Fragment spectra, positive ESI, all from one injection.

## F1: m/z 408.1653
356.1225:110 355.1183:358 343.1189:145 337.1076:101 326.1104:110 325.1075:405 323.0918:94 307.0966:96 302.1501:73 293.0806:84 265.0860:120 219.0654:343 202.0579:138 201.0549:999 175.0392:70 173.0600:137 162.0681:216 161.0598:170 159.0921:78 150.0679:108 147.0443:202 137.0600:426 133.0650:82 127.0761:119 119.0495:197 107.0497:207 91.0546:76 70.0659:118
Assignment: Ion C20H26NO8+, likely [M+NH4]+ of C20H22O8; structure open. (p = 0.99). RT = 10.4 min.
Peaks: 91.0546: C7H7+ | 107.0497: C7H7O+ | 119.0495: C8H7O+ | 127.0761: C7H11O2+ | 133.0650: C9H9O+ | 137.0600: C8H9O2+ | 147.0443: C9H7O2+ | 150.0679: C9H10O2+• | 161.0598: C10H9O2+ | 162.0681: C10H10O2+• | 173.0600: C11H9O2+ | 175.0392: C10H7O3+ | 201.0549: C12H9O3+ | 219.0654: C12H11O4+ | 323.0918: C19H15O5+ loss of CH11NO3 | 325.1075: C19H17O5+ loss of CH9NO3 | 337.1076: C20H17O5+ loss of H9NO3 | 343.1189: C19H19O6+ loss of CH7NO2 | 355.1183: C20H19O6+ loss of 2 H2O + NH3

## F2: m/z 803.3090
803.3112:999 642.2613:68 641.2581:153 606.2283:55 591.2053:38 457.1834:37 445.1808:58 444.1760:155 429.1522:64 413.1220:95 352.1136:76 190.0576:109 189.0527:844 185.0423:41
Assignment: Ion C38H52NaO17+, likely [M+Na]+ of C38H52O17; structure open. (p = 0.98). RT = 10.4 min.
Peaks: 185.0423: C6H10NaO5+ | 189.0527: C9H10NaO3+ | 413.1220: C20H22NaO8+ | 444.1760: C22H29NaO8+• | 641.2581: C32H42NaO12+ | 803.3112: C38H52NaO17+ precursor
Possible structures for C38H52O17 [M+Na]+ (probability): COc1cc(C(O)C(CO)Oc2c(OC)cc(CC(CO)C(CO)Cc3cc(OC)c(OC4OC(CO)C(O)C(O)C4O)c(OC)c3)cc2OC)ccc1O (in silico) 14% | other 86%

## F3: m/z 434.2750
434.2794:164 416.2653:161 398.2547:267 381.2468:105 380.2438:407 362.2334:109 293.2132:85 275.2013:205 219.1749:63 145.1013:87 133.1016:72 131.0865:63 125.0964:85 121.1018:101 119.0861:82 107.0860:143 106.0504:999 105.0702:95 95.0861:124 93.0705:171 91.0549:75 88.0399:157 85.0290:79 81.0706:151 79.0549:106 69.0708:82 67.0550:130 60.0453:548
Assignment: Ion C21H40NO8+, likely [M+H]+ of C21H39NO8; structure open. (p = 0.93). RT = 10.4 min.
Peaks: 60.0453: C2H6NO+ | 67.0550: C5H7+ | 69.0708: C5H9+ | 79.0549: C6H7+ | 81.0706: C6H9+ | 85.0290: C4H5O2+ | 88.0399: C3H6NO2+ | 91.0549: C7H7+ | 93.0705: C7H9+ | 95.0861: C7H11+ | 105.0702: C8H9+ | 106.0504: C3H8NO3+ | 107.0860: C8H11+ | 119.0861: C9H11+ | 121.1018: C9H13+ | 125.0964: C8H13O+ | 131.0865: C10H11+ | 133.1016: C10H13+ | 145.1013: C11H13+ | 219.1749: C15H23O+ | 275.2013: C18H27O2+ | 293.2132: C18H29O3+ | 362.2334: C21H32NO4+ loss of H8O4 | 380.2438: C21H34NO5+ loss of 3 H2O | 398.2547: C21H36NO6+ loss of 2 H2O | 416.2653: C21H38NO7+ loss of H2O | 434.2794: C21H40NO8+ precursor

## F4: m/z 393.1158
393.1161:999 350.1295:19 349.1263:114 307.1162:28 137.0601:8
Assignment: Ion C17H22NaO9+, likely [M+Na]+ of C17H22O9; structure open. Class: Organooxygen compounds. (p = 0.99). RT = 10.4 min.
Peaks: 137.0601: C8H9O2+ | 307.1162: C14H20NaO6+ loss of C3H2O3 | 349.1263: C16H22NaO7+ loss of CO2 | 393.1161: C17H22NaO9+ precursor
Possible structures for C17H22O9 [M+Na]+ (probability): O=C(O)CC(=O)OCC1OC(OCCc2ccccc2)C(O)C(O)C1O (in silico) 16% | other 84%

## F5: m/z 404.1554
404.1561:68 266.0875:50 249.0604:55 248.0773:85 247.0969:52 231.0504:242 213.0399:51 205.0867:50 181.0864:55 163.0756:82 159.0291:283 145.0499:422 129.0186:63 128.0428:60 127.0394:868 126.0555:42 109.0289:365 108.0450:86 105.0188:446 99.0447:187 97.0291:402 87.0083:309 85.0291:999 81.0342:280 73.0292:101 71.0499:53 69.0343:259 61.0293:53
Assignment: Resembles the [M+NH4]+ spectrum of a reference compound (Cc1cc(OC2OC(COC(=O)CC(=O)O)C(O)C(O)C2O)c(C(C)C)cc1O, m/z 432.1864); the precursor differs by -C2H4. That gives C17H22O10 ([M+NH4]+). RT = 10.4 min.
Peaks: 61.0293: C2H5O2+ | 69.0343: C4H5O+ | 71.0499: C4H7O+ | 73.0292: C3H5O2+ | 81.0342: C5H5O+ | 85.0291: C4H5O2+ | 87.0083: C3H3O3+ | 97.0291: C5H5O2+ | 99.0447: C5H7O2+ | 105.0188: C3H5O4+ | 108.0450: C6H6NO+ | 109.0289: C6H5O2+ | 126.0555: C6H8NO2+ | 127.0394: C6H7O3+ | 129.0186: C5H5O4+ | 145.0499: C6H9O4+ | 159.0291: C6H7O5+ | 163.0756: C10H11O2+ | 213.0399: C9H9O6+ | 231.0504: C9H11O7+ | 404.1561: C17H26NO10+ precursor

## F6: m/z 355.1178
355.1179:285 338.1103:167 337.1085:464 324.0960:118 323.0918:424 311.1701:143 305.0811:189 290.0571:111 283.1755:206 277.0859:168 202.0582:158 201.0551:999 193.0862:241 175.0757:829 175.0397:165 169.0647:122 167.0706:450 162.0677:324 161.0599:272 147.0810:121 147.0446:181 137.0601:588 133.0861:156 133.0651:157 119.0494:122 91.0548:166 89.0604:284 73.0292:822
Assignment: The ion is C20H19O6+. (p = 1.00). RT = 10.4 min.
Peaks: 73.0292: C3H5O2+ | 89.0604: C4H9O2+ | 91.0548: C7H7+ | 119.0494: C8H7O+ | 133.0651: C9H9O+ | 137.0601: C8H9O2+ | 147.0446: C9H7O2+ | 147.0810: C10H11O+ | 161.0599: C10H9O2+ | 162.0677: C10H10O2+• | 167.0706: C9H11O3+ | 169.0647: C12H9O+ | 175.0397: C10H7O3+ | 175.0757: C11H11O2+ | 193.0862: C11H13O3+ | 201.0551: C12H9O3+ | 323.0918: C19H15O5+ loss of CH4O | 337.1085: C20H17O5+ loss of H2O | 355.1179: C20H19O6+ precursor

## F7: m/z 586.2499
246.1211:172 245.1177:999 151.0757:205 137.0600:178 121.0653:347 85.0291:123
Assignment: Ion C27H40NO13+, likely [M+NH4]+ of C27H36O13; structure open. Class: Stilbenes. (p = 1.00). RT = 10.5 min.
Peaks: 85.0291: C4H5O2+ | 121.0653: C8H9O+ | 137.0600: C8H9O2+ | 151.0757: C9H11O2+ | 245.1177: C15H17O3+

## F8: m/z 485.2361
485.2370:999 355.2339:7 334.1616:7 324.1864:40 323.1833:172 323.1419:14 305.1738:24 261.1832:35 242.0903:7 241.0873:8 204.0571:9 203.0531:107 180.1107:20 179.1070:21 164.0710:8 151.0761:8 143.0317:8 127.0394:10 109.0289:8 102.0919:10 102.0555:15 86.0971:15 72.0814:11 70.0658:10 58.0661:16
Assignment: Ion C22H38NaO10+, likely [M+Na]+ of C22H38O10; structure open. (p = 0.97). RT = 10.5 min.
Peaks: 109.0289: C6H5O2+ | 127.0394: C6H7O3+ | 143.0317: C4H8NaO4+ | 151.0761: C9H11O2+ | 179.1070: C11H15O2+ | 203.0531: C6H12NaO6+ | 241.0873: C15H13O3+ | 261.1832: C15H26NaO2+ | 305.1738: C16H26NaO4+ | 323.1833: C16H28NaO5+ | 355.2339: C16H35O8+ | 485.2370: C22H38NaO10+ precursor

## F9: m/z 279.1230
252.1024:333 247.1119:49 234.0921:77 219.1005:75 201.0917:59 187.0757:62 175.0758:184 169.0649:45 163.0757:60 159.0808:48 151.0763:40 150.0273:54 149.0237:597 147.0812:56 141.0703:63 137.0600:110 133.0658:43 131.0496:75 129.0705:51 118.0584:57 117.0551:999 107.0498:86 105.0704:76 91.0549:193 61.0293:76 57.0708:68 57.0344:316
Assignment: The ion is C15H19O5+. (p = 1.00). RT = 10.5 min.
Peaks: 57.0344: C3H5O+ | 57.0708: C4H9+ | 61.0293: C2H5O2+ | 91.0549: C7H7+ | 105.0704: C8H9+ | 107.0498: C7H7O+ | 117.0551: C5H9O3+ | 129.0705: C10H9+ | 131.0496: C9H7O+ | 133.0658: C9H9O+ | 137.0600: C8H9O2+ | 141.0703: C11H9+ | 147.0812: C10H11O+ | 149.0237: C8H5O3+ | 151.0763: C9H11O2+ | 159.0808: C11H11O+ | 163.0757: C10H11O2+ | 169.0649: C12H9O+ | 175.0758: C11H11O2+ | 187.0757: C12H11O2+ loss of C3H8O3 | 201.0917: C13H13O2+ loss of C2H6O3

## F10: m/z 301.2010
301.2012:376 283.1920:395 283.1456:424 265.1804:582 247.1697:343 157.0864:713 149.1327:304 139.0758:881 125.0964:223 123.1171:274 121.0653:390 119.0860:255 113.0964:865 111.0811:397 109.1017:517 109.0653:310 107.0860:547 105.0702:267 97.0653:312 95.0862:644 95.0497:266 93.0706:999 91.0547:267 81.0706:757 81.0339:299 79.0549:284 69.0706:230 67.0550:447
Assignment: Ion C16H29O5+; neutral C16H28O5, RDBE 3; structure open. RT = 10.5 min.
Peaks: 67.0550: C5H7+ | 69.0706: C5H9+ | 79.0549: C6H7+ | 81.0339: C5H5O+ | 81.0706: C6H9+ | 91.0547: C7H7+ | 93.0706: C7H9+ | 95.0497: C6H7O+ | 95.0862: C7H11+ | 97.0653: C6H9O+ | 105.0702: C8H9+ | 107.0860: C8H11+ | 109.0653: C7H9O+ | 109.1017: C8H13+ | 111.0811: C7H11O+ | 113.0964: C7H13O+ | 119.0860: C9H11+ | 121.0653: C8H9O+ | 123.1171: C9H15+ | 125.0964: C8H13O+ | 139.0758: C8H11O2+ | 149.1327: C11H17+ | 157.0864: C8H13O3+ | 247.1697: C16H23O2+ loss of 3 H2O | 265.1804: C16H25O3+ loss of 2 H2O | 283.1920: C16H27O4+ loss of H2O | 301.2012: C16H29O5+ precursor

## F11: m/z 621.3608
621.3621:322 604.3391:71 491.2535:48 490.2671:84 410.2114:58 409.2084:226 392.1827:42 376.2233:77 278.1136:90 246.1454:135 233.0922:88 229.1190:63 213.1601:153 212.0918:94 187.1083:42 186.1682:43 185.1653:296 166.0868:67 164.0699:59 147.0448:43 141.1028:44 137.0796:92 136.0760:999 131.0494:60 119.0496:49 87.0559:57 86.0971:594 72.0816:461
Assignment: Ion C30H49N6O8+, likely [M+H]+ of C30H48N6O8; structure open. (p = 1.00). RT = 10.5 min.
Peaks: 72.0816: C4H10N+ | 86.0971: C5H12N+ | 87.0559: C3H7N2O+ | 119.0496: C8H7O+ | 131.0494: C9H7O+ | 136.0760: C8H10NO+ | 141.1028: C7H13N2O+ | 147.0448: C9H7O2+ | 166.0868: C9H12NO2+ | 185.1653: C10H21N2O+ | 187.1083: C8H15N2O3+ | 212.0918: C10H14NO4+ | 213.1601: C11H21N2O2+ | 229.1190: C10H17N2O4+ | 233.0922: C12H13N2O3+ | 246.1454: C10H20N3O4+ | 392.1827: C19H26N3O6+ | 490.2671: C24H36N5O6+ | 621.3621: C30H49N6O8+ precursor

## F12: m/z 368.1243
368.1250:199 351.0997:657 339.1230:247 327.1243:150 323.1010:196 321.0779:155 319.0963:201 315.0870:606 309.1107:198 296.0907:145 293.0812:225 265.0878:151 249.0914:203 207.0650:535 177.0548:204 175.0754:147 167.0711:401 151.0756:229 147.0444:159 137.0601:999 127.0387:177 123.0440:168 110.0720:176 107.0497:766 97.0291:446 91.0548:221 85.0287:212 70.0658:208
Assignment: Ion C19H18N3O5+, likely [M+H]+ of C19H17N3O5; structure open. (p = 0.82). RT = 10.5 min.
Peaks: 70.0658: C4H8N+ | 85.0287: C4H5O2+ | 91.0548: C7H7+ | 97.0291: C5H5O2+ | 107.0497: C7H7O+ | 110.0720: C5H8N3+ | 123.0440: C7H7O2+ | 127.0387: C6H7O3+ | 137.0601: C8H9O2+ | 147.0444: C9H7O2+ | 151.0756: C9H11O2+ | 167.0711: C9H11O3+ | 175.0754: C11H11O2+ | 177.0548: C10H9O3+ | 207.0650: C9H9N3O3+• | 249.0914: C17H13O2+ | 265.0878: C17H13O3+ | 293.0812: C18H13O4+ loss of CH5N3O | 315.0870: C15H13N3O5+• | 319.0963: C18H13N3O3+• | 339.1230: C18H17N3O4+• | 351.0997: C19H15N2O5+ loss of NH3 | 368.1250: C19H18N3O5+ precursor

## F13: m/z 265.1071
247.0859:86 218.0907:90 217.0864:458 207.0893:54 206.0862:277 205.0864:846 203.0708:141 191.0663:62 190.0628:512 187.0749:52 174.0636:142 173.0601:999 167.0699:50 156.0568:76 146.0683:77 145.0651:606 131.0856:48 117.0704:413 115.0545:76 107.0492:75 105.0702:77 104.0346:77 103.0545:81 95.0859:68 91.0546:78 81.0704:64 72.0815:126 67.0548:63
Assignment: No confident match or formula. RT = 10.5 min

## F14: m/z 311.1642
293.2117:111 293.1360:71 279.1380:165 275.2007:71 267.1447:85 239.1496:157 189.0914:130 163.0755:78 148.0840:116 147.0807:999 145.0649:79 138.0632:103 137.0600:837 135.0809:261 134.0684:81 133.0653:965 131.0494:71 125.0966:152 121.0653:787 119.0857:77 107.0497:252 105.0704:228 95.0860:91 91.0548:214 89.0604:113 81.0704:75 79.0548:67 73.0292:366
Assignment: The ion is C20H23O3+. (p = 1.00). RT = 10.5 min.
Peaks: 73.0292: C3H5O2+ | 79.0548: C6H7+ | 81.0704: C6H9+ | 91.0548: C7H7+ | 95.0860: C7H11+ | 105.0704: C8H9+ | 107.0497: C7H7O+ | 119.0857: C9H11+ | 121.0653: C8H9O+ | 125.0966: C8H13O+ | 131.0494: C9H7O+ | 133.0653: C9H9O+ | 135.0809: C9H11O+ | 137.0600: C8H9O2+ | 145.0649: C10H9O+ | 147.0807: C10H11O+ | 163.0755: C10H11O2+ | 189.0914: C12H13O2+

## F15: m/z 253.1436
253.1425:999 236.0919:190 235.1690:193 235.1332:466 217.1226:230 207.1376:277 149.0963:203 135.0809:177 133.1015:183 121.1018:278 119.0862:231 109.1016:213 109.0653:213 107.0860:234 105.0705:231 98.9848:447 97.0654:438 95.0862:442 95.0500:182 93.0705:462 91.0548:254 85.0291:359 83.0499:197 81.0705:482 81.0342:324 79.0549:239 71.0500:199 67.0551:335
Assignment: No confident match or formula. RT = 10.5 min

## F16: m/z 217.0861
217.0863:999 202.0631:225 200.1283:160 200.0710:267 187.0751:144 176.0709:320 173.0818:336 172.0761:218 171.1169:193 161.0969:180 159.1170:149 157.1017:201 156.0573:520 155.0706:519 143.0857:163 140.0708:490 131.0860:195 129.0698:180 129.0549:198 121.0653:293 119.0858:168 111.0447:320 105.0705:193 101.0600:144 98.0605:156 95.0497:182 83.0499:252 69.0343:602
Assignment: The ion is C13H13O3+. (p = 0.96). RT = 10.6 min.
Peaks: 69.0343: C4H5O+ | 83.0499: C5H7O+ | 95.0497: C6H7O+ | 101.0600: C5H9O2+ | 105.0705: C8H9+ | 111.0447: C6H7O2+ | 119.0858: C9H11+ loss of C4H2O3 | 121.0653: C8H9O+ loss of C5H4O2 | 129.0549: C6H9O3+ loss of C7H4 | 129.0698: C10H9+ loss of C3H4O3 | 131.0860: C10H11+ loss of C3H2O3 | 143.0857: C11H11+ loss of C2H2O3 | 156.0573: C11H8O+• | 161.0969: C11H13O+ loss of C2O2 | 202.0631: C12H10O3+• | 217.0863: C13H13O3+ precursor

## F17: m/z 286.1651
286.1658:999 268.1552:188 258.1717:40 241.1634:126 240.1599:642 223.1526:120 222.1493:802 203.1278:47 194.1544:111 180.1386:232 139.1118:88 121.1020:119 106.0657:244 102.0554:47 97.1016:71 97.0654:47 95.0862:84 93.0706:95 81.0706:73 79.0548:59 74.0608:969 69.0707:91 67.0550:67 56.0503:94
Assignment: The ion is C14H24NO5+. (p = 0.99). RT = 10.6 min.
Peaks: 56.0503: C3H6N+ | 67.0550: C5H7+ | 69.0707: C5H9+ | 74.0608: C3H8NO+ | 79.0548: C6H7+ | 81.0706: C6H9+ | 93.0706: C7H9+ | 95.0862: C7H11+ | 97.0654: C6H9O+ | 97.1016: C7H13+ | 102.0554: C4H8NO2+ | 106.0657: C7H8N+ | 121.1020: C9H13+ | 139.1118: C9H15O+ | 180.1386: C11H18NO+ | 194.1544: C12H20NO+ loss of C2H4O4 | 203.1278: C10H19O4+ loss of C4H5NO | 222.1493: C13H20NO2+ loss of CH2O2 + H2O | 240.1599: C13H22NO3+ loss of CH2O2 | 258.1717: C13H24NO4+ loss of CO | 268.1552: C14H22NO4+ loss of H2O | 286.1658: C14H24NO5+ precursor

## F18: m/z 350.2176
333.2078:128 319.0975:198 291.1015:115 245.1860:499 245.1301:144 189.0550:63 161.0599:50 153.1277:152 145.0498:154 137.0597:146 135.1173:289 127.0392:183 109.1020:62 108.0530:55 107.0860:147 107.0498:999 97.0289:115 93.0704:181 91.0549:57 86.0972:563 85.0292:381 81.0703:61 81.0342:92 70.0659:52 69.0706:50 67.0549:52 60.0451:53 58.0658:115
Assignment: The ion is C16H32NO7+. (p = 1.00). RT = 10.6 min.
Peaks: 67.0549: C5H7+ | 69.0706: C5H9+ | 81.0342: C5H5O+ | 81.0703: C6H9+ | 85.0292: C4H5O2+ | 91.0549: C7H7+ | 93.0704: C7H9+ | 97.0289: C5H5O2+ | 107.0498: C7H7O+ | 107.0860: C8H11+ | 109.1020: C8H13+ | 127.0392: C6H7O3+ | 135.1173: C10H15+ | 137.0597: C8H9O2+ | 145.0498: C6H9O4+ | 153.1277: C10H17O+ | 161.0599: C10H9O2+ | 189.0550: C11H9O3+

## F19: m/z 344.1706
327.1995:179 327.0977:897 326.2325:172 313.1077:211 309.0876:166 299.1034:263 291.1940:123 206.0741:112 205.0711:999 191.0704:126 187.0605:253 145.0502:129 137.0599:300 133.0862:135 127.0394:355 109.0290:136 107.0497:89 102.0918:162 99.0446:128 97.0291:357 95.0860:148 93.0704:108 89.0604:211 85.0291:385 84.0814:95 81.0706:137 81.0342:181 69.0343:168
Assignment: Ion C16H26NO7+, likely [M+NH4]+ of C16H22O7; structure open. (p = 0.99). RT = 10.6 min.
Peaks: 69.0343: C4H5O+ | 81.0342: C5H5O+ | 81.0706: C6H9+ | 85.0291: C4H5O2+ | 89.0604: C4H9O2+ | 93.0704: C7H9+ | 95.0860: C7H11+ | 97.0291: C5H5O2+ | 99.0446: C5H7O2+ | 107.0497: C7H7O+ | 109.0290: C6H5O2+ | 127.0394: C6H7O3+ | 133.0862: C6H13O3+ | 137.0599: C8H9O2+ | 145.0502: C6H9O4+ | 187.0605: C8H11O5+ | 205.0711: C8H13O6+

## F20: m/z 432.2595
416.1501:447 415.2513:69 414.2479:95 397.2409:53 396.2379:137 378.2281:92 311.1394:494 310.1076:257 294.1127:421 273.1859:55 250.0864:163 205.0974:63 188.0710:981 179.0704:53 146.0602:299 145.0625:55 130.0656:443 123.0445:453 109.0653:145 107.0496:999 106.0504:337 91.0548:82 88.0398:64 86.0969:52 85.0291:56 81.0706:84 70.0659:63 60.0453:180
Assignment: Ion C21H38NO8+, likely [M+H]+ of C21H37NO8; structure open. (p = 0.96). RT = 10.7 min.
Peaks: 60.0453: C2H6NO+ | 70.0659: C4H8N+ | 81.0706: C6H9+ | 85.0291: C4H5O2+ | 86.0969: C5H12N+ | 88.0398: C3H6NO2+ | 91.0548: C7H7+ | 106.0504: C3H8NO3+ | 107.0496: C7H7O+ | 109.0653: C7H9O+ | 123.0445: C7H7O2+ | 130.0656: C9H8N+ | 146.0602: C9H8NO+ | 179.0704: C10H11O3+ | 188.0710: C11H10NO2+ | 273.1859: C18H25O2+ | 378.2281: C21H32NO5+ loss of 3 H2O

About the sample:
Organism: Cyrtopodium glutiniferum
MS platform: Q Exactive Plus
Preparation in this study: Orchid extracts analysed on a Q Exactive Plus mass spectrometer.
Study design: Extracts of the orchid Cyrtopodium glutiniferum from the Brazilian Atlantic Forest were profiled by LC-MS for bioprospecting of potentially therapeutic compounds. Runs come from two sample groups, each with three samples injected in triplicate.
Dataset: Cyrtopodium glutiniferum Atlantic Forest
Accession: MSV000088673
